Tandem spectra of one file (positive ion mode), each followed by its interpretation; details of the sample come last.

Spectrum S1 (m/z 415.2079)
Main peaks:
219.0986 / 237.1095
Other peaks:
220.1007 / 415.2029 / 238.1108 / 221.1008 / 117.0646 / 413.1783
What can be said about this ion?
Main product ions: 237.1095 C11H18NaO4+, 219.0986 C11H16NaO3+. Ion formula C22H32NaO6+; adduct and structure open. Class: Pyrans. Estimated probability 0.98. Retention 2.8 min.

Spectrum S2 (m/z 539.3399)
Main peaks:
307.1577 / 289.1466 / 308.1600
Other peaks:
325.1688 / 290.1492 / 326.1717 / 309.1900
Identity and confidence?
No confident match or formula. Retention 6.0 min.

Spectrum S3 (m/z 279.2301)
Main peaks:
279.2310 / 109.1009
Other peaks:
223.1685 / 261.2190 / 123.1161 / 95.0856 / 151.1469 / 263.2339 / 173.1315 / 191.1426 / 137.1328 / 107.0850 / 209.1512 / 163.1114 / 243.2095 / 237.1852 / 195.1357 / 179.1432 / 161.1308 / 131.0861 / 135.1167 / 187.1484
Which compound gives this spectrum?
Ion formula C18H31O2+; adduct and structure open. Estimated probability 1.00. Retention 7.1 min.

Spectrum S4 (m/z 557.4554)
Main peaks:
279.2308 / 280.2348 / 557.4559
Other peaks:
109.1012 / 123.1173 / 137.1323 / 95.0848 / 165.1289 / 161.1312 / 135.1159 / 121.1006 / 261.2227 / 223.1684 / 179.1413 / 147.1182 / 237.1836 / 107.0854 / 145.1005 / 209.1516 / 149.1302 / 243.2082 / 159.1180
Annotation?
Assigned ions: 279.2308 C18H31O2+, 123.1173 C9H15+, 109.1012 C8H13+. Ion formula C36H61O4+; adduct and structure open. Class: Fatty Acyls. Estimated probability 1.00. Retention 7.2 min.

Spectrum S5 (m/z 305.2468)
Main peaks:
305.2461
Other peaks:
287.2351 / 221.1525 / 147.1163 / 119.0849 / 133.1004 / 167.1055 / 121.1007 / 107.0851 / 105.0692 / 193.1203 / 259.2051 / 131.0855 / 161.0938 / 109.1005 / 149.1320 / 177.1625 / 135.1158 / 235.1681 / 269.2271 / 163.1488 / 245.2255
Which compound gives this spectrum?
The precursor loses H2O (water) to 287.2351. [M+H]+ of C20H32O2. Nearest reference: FA 20:4; the fit is partial. (fatty acid). Retention 7.6 min.

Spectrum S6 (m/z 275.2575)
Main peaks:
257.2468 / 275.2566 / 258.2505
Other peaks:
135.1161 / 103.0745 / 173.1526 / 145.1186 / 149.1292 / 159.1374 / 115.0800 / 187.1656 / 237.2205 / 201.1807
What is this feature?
Ion formula C16H35O3+; adduct and structure open. This ion alone may not settle the call. Estimated probability 0.97. Retention 8.2 min.

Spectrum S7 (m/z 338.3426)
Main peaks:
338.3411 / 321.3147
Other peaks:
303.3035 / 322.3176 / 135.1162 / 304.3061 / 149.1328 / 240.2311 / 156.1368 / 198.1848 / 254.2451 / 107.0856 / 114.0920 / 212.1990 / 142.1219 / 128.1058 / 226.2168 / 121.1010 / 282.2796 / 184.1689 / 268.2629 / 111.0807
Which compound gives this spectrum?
Likely formula C22H43NO ([M+H]+, ion C22H44NO+). Class: Fatty Acyls. Estimated probability 0.97. Retention 9.4 min.

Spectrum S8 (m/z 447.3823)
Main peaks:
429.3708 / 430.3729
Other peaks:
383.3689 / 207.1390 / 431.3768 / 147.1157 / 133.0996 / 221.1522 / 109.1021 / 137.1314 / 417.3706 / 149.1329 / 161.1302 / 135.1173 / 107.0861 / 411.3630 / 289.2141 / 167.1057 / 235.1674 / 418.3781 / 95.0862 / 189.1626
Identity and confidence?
Ion formula C29H51O3+; adduct and structure open. Estimated probability 0.99. Retention 9.7 min.

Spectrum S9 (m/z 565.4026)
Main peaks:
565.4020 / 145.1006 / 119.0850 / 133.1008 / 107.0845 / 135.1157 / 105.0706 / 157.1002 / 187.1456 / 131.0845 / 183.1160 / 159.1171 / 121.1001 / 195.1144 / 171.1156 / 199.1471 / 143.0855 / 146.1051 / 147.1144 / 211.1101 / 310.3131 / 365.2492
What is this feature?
Ion formula C40H53O2+; adduct and structure open. Class: Prenol lipids. Estimated probability 1.00. Retention 10.4 min.

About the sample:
Source: Alcyonacea (coral)
Mass spectrometer: maXis 4G
Study design: Extracts of coral samples and some cyanobacterial collections were profiled by LC-MS/MS for a GNPS molecular networking survey.
Preparation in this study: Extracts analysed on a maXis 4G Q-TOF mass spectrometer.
Material: coral extract
Method: maXis 4G, LC-MS/MS
Dataset: SIO coral
